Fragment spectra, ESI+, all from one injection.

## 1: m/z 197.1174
197.1162, 74 C11H17O3+ (precursor) | 179.1065, 100 C11H15O2+ (H2O lost) | 161.0963, 40 C11H13O+ (2 H2O lost) | 135.1171, 59 C10H15+ (CH2O3 lost) | 133.1011, 39 C10H13+ (CH2O2 + H2O lost) | 109.1015, 8 C8H13+ (C3H4O3 lost) | 107.0857, 45 C8H11+ (C3H6O3 lost) | 105.0700, 11 C8H9+ (C3H8O3 lost)
93.0699, 17 C7H9+ | 91.0542, 8 C7H7+
-> [M+H]+, C11H16O3, C12=CC(=O)OC1(C)CC(O)CC2(C)C, Loliolide [level 2]. Belongs to Organoheterocyclic compounds > Benzofurans. Observed at 162 s.

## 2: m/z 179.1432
179.1431, 62 C12H19O+ (precursor) | 161.1326, 31 C12H17+ (H2O lost) | 161.0962, 23 | 133.1012, 42 C10H13+ (C2H6O lost) | 121.1012, 29 C9H13+ (C3H6O lost) | 119.0856, 100 C9H11+ (C3H8O lost) | 105.0699, 25 C8H9+ (C4H10O lost) | 95.0857, 31 C7H11+ (C5H8O lost)
91.0541, 17 C7H7+ (C5H12O lost) | 81.0702, 17 C6H9+ (C6H10O lost)
-> The ion is C12H19O+. Observed at 163 s.

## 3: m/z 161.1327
161.1327, 100 C12H17+ (precursor) | 133.1014, 25 C10H13+ (C2H4 lost) | 119.0857, 58 C9H11+ (C3H6 lost) | 117.0699, 4 C9H9+ (C3H8 lost) | 105.0701, 32 C8H9+ (C4H8 lost) | 93.0701, 3 C7H9+ (C5H8 lost) | 91.0542, 10 C7H7+ (C5H10 lost) | 81.0702, 5 C6H9+ (C6H8 lost)
69.0703, 4 C5H9+ (C7H8 lost) | 55.0549, 4 C4H7+
-> The ion is C12H17+. Observed at 163 s.

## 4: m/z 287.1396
148.0758, 83 C9H10NO+ | 146.0601, 43 C9H8NO+ | 140.0707, 100 C7H10NO2+ | 123.0440, 6 C7H7O2+ | 122.0602, 47 C7H8NO+ | 112.0757, 5 C6H10NO+ | 107.0494, 6 C7H7O+ | 94.0651, 8 C6H8N+
69.0702, 8 C5H9+
-> Ion C16H19N2O3+, likely [M+H]+ of C16H18N2O3; structure open. Observed at 164 s.

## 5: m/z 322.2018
322.2017, 100 C18H28NO4+ (precursor) | 265.1055, 5 | 251.7467, 3 | 222.1490, 32 C13H20NO2+ | 204.1384, 37 C13H18NO+ | 176.1432, 6 C12H18N+ | 101.0598, 22 C5H9O2+ | 83.0493, 4 C5H7O+
75.9889, 3 | 55.0548, 10 C4H7+
-> The ion is C18H28NO4+. Observed at 166 s.

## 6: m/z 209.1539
163.1483, 100 C12H19+ (CH2O2 lost) | 149.0962, 23 C10H13O+ (C3H8O lost) | 139.0753, 27 C8H11O2+ (C5H10 lost) | 121.1014, 52 C9H13+ (C4H8O2 lost) | 109.1012, 22 C8H13+ | 107.0857, 75 C8H11+ | 95.0855, 31 C7H11+ | 93.0699, 43 C7H9+
81.0701, 29 C6H9+ | 57.0704, 23 C4H9+
-> The ion is C13H21O2+. Observed at 167 s.

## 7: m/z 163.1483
163.1482, 76 C12H19+ (precursor) | 136.0758, 52 | 135.1170, 21 C10H15+ (C2H4 lost) | 121.1013, 50 C9H13+ (C3H6 lost) | 107.0856, 100 C8H11+ (C4H8 lost) | 95.0855, 13 C7H11+ (C5H8 lost) | 93.0700, 43 C7H9+ (C5H10 lost) | 81.0702, 16 C6H9+ (C6H10 lost)
79.0544, 12 C6H7+ (C6H12 lost) | 69.0702, 15 C5H9+ (C7H10 lost)
-> The ion is C12H19+. Observed at 168 s.

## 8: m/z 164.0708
164.0708, 28 C9H10NO2+ (precursor) | 141.9780, 6 | 137.0799, 4 | 136.0758, 100 C8H10NO+ (CO lost) | 121.1012, 10 | 113.9639, 12 | 107.0855, 24 | 93.0699, 15 C7H9+ (C2HNO2 lost)
91.0543, 7 C7H7+ (C2H3NO2 lost) | 81.0702, 5 C6H9+ (C3HNO2 lost)
-> The ion is C9H10NO2+. Observed at 170 s.
Possible structures for C9H11NO3 [M+H-H2O]+ (probability): 0.15 Tyrosine, NC(Cc1ccc(O)cc1)C(=O)O | 0.05 2-(2-imino-6-oxocyclohexylidene)propanoic acid, CC(C(=O)O)=C1C(=N)CCCC1=O | 0.04 CC(=O)c1c(CO)cnc(C)c1O | 0.03 3-Hydroxyphenylalanine, NC(Cc1cccc(O)c1)C(=O)O | 0.73 none of these

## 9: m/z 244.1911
244.1902, 16 C13H26NO3+ (precursor) | 130.0864, 100 C6H12NO2+ | 112.0757, 36 C6H10NO+ | 101.0598, 7 C5H9O2+ | 84.0810, 30 C5H10N+
-> Ion C13H26NO3+, likely [M+H]+ of C13H25NO3; structure open. Observed at 171 s.

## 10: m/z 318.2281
318.2281, 100 C16H32NO5+ (precursor) | 300.2175, 25 C16H30NO4+ (H2O lost) | 284.2244, 5 | 264.1975, 6 | 218.1787, 5 | 182.1540, 10 C11H20NO+ | 144.1019, 7 C7H14NO2+ | 118.0866, 7 C5H12NO2+
101.0598, 13 C5H9O2+ | 100.0758, 13 C5H10NO+
-> Ion C16H32NO5+, likely [M+H]+ of C16H31NO5; structure open. Observed at 171 s.

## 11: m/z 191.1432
191.1432, 100 C13H19O+ (precursor) | 173.1325, 47 C13H17+ (H2O lost) | 163.1485, 35 C12H19+ (CO lost) | 135.1169, 17 C10H15+ (C3H4O lost) | 131.0857, 26 C10H11+ (C3H8O lost) | 121.1011, 30 C9H13+ (C4H6O lost) | 119.0855, 20 C9H11+ (C4H8O lost) | 107.0856, 61 C8H11+ (C5H8O lost)
95.0856, 16 C7H11+ (C6H8O lost) | 93.0701, 22 C7H9+ (C6H10O lost)
-> The ion is C13H19O+. Observed at 172 s.

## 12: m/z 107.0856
107.0857, 100 C8H11+ (precursor) | 105.0701, 47 | 97.0078, 11 | 95.0494, 8 | 91.0544, 100 C7H7+ (CH4 lost) | 79.0545, 52 C6H7+ (C2H4 lost) | 65.0390, 8 C5H5+ (C3H6 lost)
-> The ion is C8H11+. Observed at 173 s.

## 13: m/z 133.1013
133.1012, 100 C10H13+ (precursor) | 131.0854, 7 | 130.9669, 4 | 106.0734, 5 | 105.0700, 77 C8H9+ (C2H4 lost) | 91.0543, 31 C7H7+ (C3H6 lost) | 89.0016, 3 | 86.0966, 6
74.9373, 3 | 72.9373, 7
-> The ion is C10H13+. Observed at 175 s.

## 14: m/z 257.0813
257.0806, 34 C15H13O4+ (precursor) | 227.1604, 6 | 212.0779, 7 | 211.0753, 100 C14H11O2+ (CH2O2 lost) | 187.0761, 7 C12H11O2+ (C3H2O2 lost) | 147.0437, 11 C9H7O2+ | 140.0684, 49 | 56.9654, 7
-> The ion is C15H13O4+. Observed at 177 s.

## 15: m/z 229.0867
229.0867, 63 C14H13O3+ (precursor) | 211.0755, 19 C14H11O2+ (H2O lost) | 183.0802, 27 C13H11O+ (CH2O2 lost) | 165.0703, 22 C13H9+ (CH2O2 + H2O lost) | 145.0653, 17 C10H9O+ (C4H4O2 lost) | 135.0442, 100 C8H7O2+ (C6H6O lost) | 119.0492, 55 C8H7O+ | 111.0442, 12 C6H7O2+
107.0493, 87 C7H7O+ | 91.0542, 40 C7H7+
-> The ion is C14H13O3+. Likely class: Stilbenes. Observed at 177 s.

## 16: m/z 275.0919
257.0810, 13 C15H13O4+ (H2O lost) | 229.0861, 100 C14H13O3+ (CH2O2 lost) | 215.0707, 14 C13H11O3+ (C2H4O2 lost) | 211.0750, 8 C14H11O2+ (CH2O2 + H2O lost) | 183.0806, 12 C13H11O+ (C2H4O4 lost) | 135.0442, 32 C8H7O2+ | 119.0495, 23 C8H7O+ | 107.0491, 20 C7H7O+
91.0544, 8 C7H7+ | 86.0603, 51
-> Ion C15H15O5+, likely [M+H]+ of C15H14O5; structure open. Likely class: Stilbenes. Observed at 177 s.

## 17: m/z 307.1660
182.0813, 17 C9H12NO3+ | 164.0709, 100 C9H10NO2+ | 152.0709, 16 C8H10NO2+ | 138.0915, 26 C8H12NO+ | 136.0757, 10 C8H10NO+ | 107.0492, 5 C7H7O+ | 72.9864, 4
-> The ion is C16H23N2O4+. Observed at 179 s.

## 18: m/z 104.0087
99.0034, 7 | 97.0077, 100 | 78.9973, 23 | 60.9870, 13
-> No annotation. Observed at 180 s.

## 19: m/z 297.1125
297.1117, 10 C18H17O4+ (precursor) | 279.1011, 12 C18H15O3+ (H2O lost) | 261.0906, 41 C18H13O2+ (2 H2O lost) | 203.0704, 58 C12H11O3+ (C6H6O lost) | 169.0762, 10 | 159.0808, 100 C11H11O+ | 145.0650, 43 C10H9O+ | 133.0649, 11 C9H9O+
131.0856, 31 C10H11+ | 107.0492, 23 C7H7O+
-> The ion is C18H17O4+. Observed at 183 s.

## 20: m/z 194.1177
194.1177, 100 C11H16NO2+ (precursor) | 152.0708, 3 C8H10NO2+ (C3H6 lost) | 136.0476, 3 | 135.1167, 3 C10H15+ (CHNO2 lost) | 135.0442, 58 C8H7O2+ (C3H9N lost) | 107.0855, 3 C8H11+ (C3H5NO2 lost) | 107.0493, 5 C7H7O+ (C4H9NO lost) | 93.0701, 3 C7H9+
84.9599, 9 | 58.0656, 19 C3H8N+
-> The ion is C11H16NO2+. Observed at 185 s.
Possible structures for C11H16NO2 [M]+ (probability): 0.30 (4-carboxyphenyl)methyl-trimethylazanium, C[N+](C)(C)Cc1ccc(C(=O)O)cc1 | 0.70 none of these

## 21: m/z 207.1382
207.1382, 100 C13H19O2+ (precursor) | 189.1274, 33 C13H17O+ (H2O lost) | 179.1436, 13 C12H19O+ (CO lost) | 171.1169, 16 C13H15+ (2 H2O lost) | 165.1275, 17 C11H17O+ (C2H2O lost) | 161.1327, 47 C12H17+ (CH2O2 lost) | 147.1169, 40 C11H15+ (C2H4O2 lost) | 145.1014, 19 C11H13+ (C2H6O2 lost)
119.0858, 20 C9H11+ (C4H8O2 lost) | 105.0698, 17 C8H9+
-> The ion is C13H19O2+. Observed at 185 s.

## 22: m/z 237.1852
237.1854, 50 C15H25O2+ (precursor) | 177.1638, 24 C13H21+ (C2H4O2 lost) | 137.1326, 18 C10H17+ | 135.1169, 15 C10H15+ | 123.1167, 29 C9H15+ | 121.1012, 48 C9H13+ | 109.1013, 86 C8H13+ | 107.0855, 20 C8H11+
95.0856, 100 C7H11+ | 81.0701, 35 C6H9+
-> The ion is C15H25O2+. Observed at 186 s.

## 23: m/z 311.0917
293.1735, 15 | 293.0811, 29 C18H13O4+ (H2O lost) | 267.1569, 15 | 265.0858, 67 C17H13O3+ (CH2O2 lost) | 249.0907, 10 C17H13O2+ (CH2O3 lost) | 248.0792, 8 | 247.0755, 100 C17H11O2+ (CH2O2 + H2O lost) | 237.0906, 10 C16H13O2+ (C2H2O3 lost)
221.0962, 8 C16H13O+ (C2H2O4 lost) | 107.0492, 12 C7H7O+
-> Ion C18H15O5+, likely [M+H]+ of C18H14O5; structure open. Observed at 186 s.

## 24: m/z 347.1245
347.1231, 68 C17H19N2O6+ (precursor) | 330.1185, 7 | 329.1136, 100 C17H17N2O5+ (H2O lost) | 311.1028, 57 C17H15N2O4+ (2 H2O lost) | 293.0919, 9 C17H13N2O3+ (3 H2O lost) | 283.1089, 19 C16H15N2O3+ (CH2O2 + H2O lost) | 273.0880, 5 C14H13N2O4+ (C3H6O2 lost) | 269.0927, 10 C15H13N2O3+ (C2H6O3 lost)
255.0775, 9 C14H11N2O3+ (C3H8O3 lost) | 204.0636, 20
-> Ion C17H19N2O6+, likely [M+H]+ of C17H18N2O6; structure open. Observed at 187 s.
Possible structures for C17H18N2O6 [M+H]+ (probability): 0.21 O=Cc1cc(CCC(=O)O)c(Cc2[nH]c(C=O)cc2CCC(=O)O)[nH]1 | 0.79 none of these

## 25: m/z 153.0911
153.0912, 100 C9H13O2+ (precursor) | 135.0806, 53 C9H11O+ (H2O lost) | 127.0756, 11 C7H11O2+ (C2H2 lost) | 111.9688, 10 | 111.0804, 19 C7H11O+ (C2H2O lost) | 109.0650, 21 C7H9O+ (C2H4O lost) | 107.0856, 31 C8H11+ (CH2O2 lost) | 93.0700, 36 C7H9+ (C2H4O2 lost)
81.0702, 14 C6H9+ (C3H4O2 lost) | 79.0545, 15 C6H7+ (C3H6O2 lost)
-> The ion is C9H13O2+. Observed at 188 s.

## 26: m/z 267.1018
267.0999, 28 C17H15O3+ (precursor) | 249.0911, 42 C17H13O2+ (H2O lost) | 248.0782, 14 | 245.0698, 16 | 225.0917, 17 C15H13O2+ (C2H2O lost) | 221.0959, 42 C16H13O+ (CH2O2 lost) | 147.0440, 19 C9H7O2+ | 145.0646, 28 C10H9O+
121.0285, 17 C7H5O2+ | 107.0493, 100 C7H7O+
-> The ion is C17H15O3+. Observed at 190 s.

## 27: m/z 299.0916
299.0916, 53 C17H15O5+ (precursor) | 281.0815, 13 C17H13O4+ (H2O lost) | 257.0807, 29 C15H13O4+ (C2H2O lost) | 254.0898, 7 | 253.0863, 100 C16H13O3+ (CH2O2 lost) | 235.0748, 8 C16H11O2+ (CH2O2 + H2O lost) | 225.0912, 26 C15H13O2+ (C2H2O3 lost) | 211.0752, 7 C14H11O2+ (C3H4O3 lost)
161.0595, 5 C10H9O2+ | 159.0443, 5 C10H7O2+
-> The ion is C17H15O5+. Observed at 190 s.

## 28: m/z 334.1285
300.0937, 9 | 299.0918, 80 C17H15O5+ (H2O + NH3 lost) | 292.3655, 7 | 271.0966, 100 C16H15O4+ (CH5NO2 lost) | 257.0810, 19 C15H13O4+ (C2H7NO2 lost) | 253.0859, 59 C16H13O3+ (CH7NO3 lost) | 225.0920, 41 C15H13O2+ | 217.0291, 6
136.9522, 5 | 92.0731, 6
-> Ion C17H20NO6+, likely [M+NH4]+ of C17H16O6; structure open. Observed at 191 s.
Possible structures for C17H16O6 [M+NH4]+ (probability): 0.20 O=C(O)Cc1cc(Cc2ccc(O)c(CC(=O)O)c2)ccc1O | 0.04 O=C(O)CCc1ccc(O)c(-c2cc(CC(=O)O)ccc2O)c1 (in silico) | 0.76 none of these

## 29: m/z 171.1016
148.9775, 12 | 125.0964, 24 C8H13O+ (CH2O2 lost) | 107.0858, 20 C8H11+ (CH2O2 + H2O lost) | 97.1013, 97 C7H13+ (C2H2O3 lost) | 83.0857, 56 C6H11+ (C3H4O3 lost) | 81.0702, 15 C6H9+ (C3H6O3 lost) | 79.0545, 21 C6H7+ (C3H8O3 lost) | 69.0704, 15 C5H9+
67.0547, 14 C5H7+ | 55.0548, 100 C4H7+
-> The ion is C9H15O3+. Likely class: Lactones. Observed at 192 s.

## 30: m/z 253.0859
253.0854, 57 C16H13O3+ (precursor) | 235.0770, 10 | 225.0911, 100 C15H13O2+ (CO lost) | 211.0756, 12 C14H11O2+ (C2H2O lost) | 210.0676, 12 C14H10O2+• | 207.0803, 32 C15H11O+ (CH2O2 lost) | 197.0971, 14 C14H13O+ (C2O2 lost) | 197.0601, 11 C13H9O2+ (C3H4O lost)
179.0857, 34 C14H11+ (C2H2O3 lost) | 131.0492, 9 C9H7O+
-> The ion is C16H13O3+. Observed at 192 s.

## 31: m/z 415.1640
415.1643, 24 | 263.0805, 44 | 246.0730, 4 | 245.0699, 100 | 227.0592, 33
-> No annotation. Observed at 193 s.

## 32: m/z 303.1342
286.1268, 6 | 285.1234, 100 C16H17N2O3+ (H2O lost) | 258.1123, 39 C15H16NO3+ (CH3NO lost) | 257.1287, 44 C15H17N2O2+ (CH2O2 lost) | 243.1132, 27 C14H15N2O2+ (C2H4O2 lost) | 234.1937, 5 | 231.1440, 4 | 229.1349, 6 C14H17N2O+ (C2H2O3 lost)
229.0953, 5 | 215.0815, 6 C12H11N2O2+ (C4H8O2 lost)
-> Ion C16H19N2O4+, likely [M+H]+ of C16H18N2O4; structure open. Observed at 193 s.
Possible structures for C16H18N2O4 [M+H]+ (probability): 0.38 C=CC1=C(C)C(=CC2=C(C)C(CCC(=O)O)C(=O)N2)NC1=O | 0.35 C=CC1=C(C)C(=O)NC1=CC1=C(C)C(CCC(=O)O)C(=O)N1 | 0.27 none of these

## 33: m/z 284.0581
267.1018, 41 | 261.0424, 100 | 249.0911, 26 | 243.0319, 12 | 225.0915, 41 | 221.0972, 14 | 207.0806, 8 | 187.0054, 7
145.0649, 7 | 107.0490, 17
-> Unknown. Observed at 194 s.

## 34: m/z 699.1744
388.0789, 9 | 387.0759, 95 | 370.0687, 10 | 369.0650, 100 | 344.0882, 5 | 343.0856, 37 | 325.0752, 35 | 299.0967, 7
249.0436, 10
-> Unknown. Observed at 203 s.

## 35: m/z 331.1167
296.1000, 12 | 295.0969, 100 C18H15O4+ (2 H2O lost) | 277.0854, 11 C18H13O3+ (3 H2O lost) | 268.1052, 6 | 267.1018, 64 C17H15O3+ (CH2O2 + H2O lost) | 253.0870, 17 C16H13O3+ (C2H6O3 lost) | 249.0918, 32 C17H13O2+ (CH6O4 lost) | 225.0907, 19 C15H13O2+
221.0960, 14 C16H13O+ | 130.0865, 6
-> Ion C18H19O6+, likely [M+H]+ of C18H18O6; structure open. Observed at 204 s.
Possible structures for C18H18O6 [M+H]+ (probability): 0.26 O=C(O)CCc1ccc(O)c(-c2cc(CCC(=O)O)ccc2O)c1 | 0.08 O=C(O)CCc1ccc(Oc2cc(CCC(=O)O)ccc2O)cc1 | 0.66 none of these

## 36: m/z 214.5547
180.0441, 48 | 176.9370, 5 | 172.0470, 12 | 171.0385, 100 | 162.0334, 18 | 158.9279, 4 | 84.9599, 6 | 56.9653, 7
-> Unknown. Observed at 204 s.

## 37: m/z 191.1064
191.1066, 100 C12H15O2+ (precursor) | 173.0961, 31 C12H13O+ (H2O lost) | 163.1119, 62 C11H15O+ (CO lost) | 145.1016, 35 C11H13+ (CH2O2 lost) | 135.1171, 15 C10H15+ (C2O2 lost) | 131.0857, 27 C10H11+ (C2H4O2 lost) | 121.1014, 15 C9H13+ (C3H2O2 lost) | 93.0701, 15 C7H9+ (C5H6O2 lost)
91.0542, 11 C7H7+ | 67.0547, 11 C5H7+
-> The ion is C12H15O2+. Observed at 208 s.
Possible structures (probability): 0.09 CCC=Cc1oc(O)c2c1CCC=C2 as [M+H]+ | 0.05 O=C1CC2CCC(=O)C2CC=CCCO1 as [M+H-H2O]+ | 0.04 O=C(O)CCCCCCC1=CC=CC1=O as [M+H-H2O]+ (in silico) | 0.82 none of these

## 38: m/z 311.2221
293.2108, 38 C18H29O3+ (H2O lost) | 275.2005, 38 C18H27O2+ (2 H2O lost) | 131.0859, 14 C10H11+ | 125.0962, 100 C8H13O+ | 121.1010, 16 C9H13+ | 111.0805, 13 C7H11O+ | 107.0858, 19 C8H11+ | 95.0856, 20 C7H11+
83.0857, 22 C6H11+ | 81.0703, 36 C6H9+
-> The ion is C18H31O4+. Likely class: Fatty Acyls. Observed at 210 s.

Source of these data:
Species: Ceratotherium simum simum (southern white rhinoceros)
Mass spectrometer: Q Exactive
Study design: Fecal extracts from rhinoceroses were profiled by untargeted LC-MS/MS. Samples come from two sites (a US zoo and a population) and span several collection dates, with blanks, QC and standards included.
Material: feces
Method: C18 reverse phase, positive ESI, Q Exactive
Sex: female
Latitude and longitude as deposited: 32.88 N, 117.23 W
Health: healthy
Setting: zoo
Extract: methanol-water (1:1)
Study: SD Zoo - Rhino fecal samples 2019
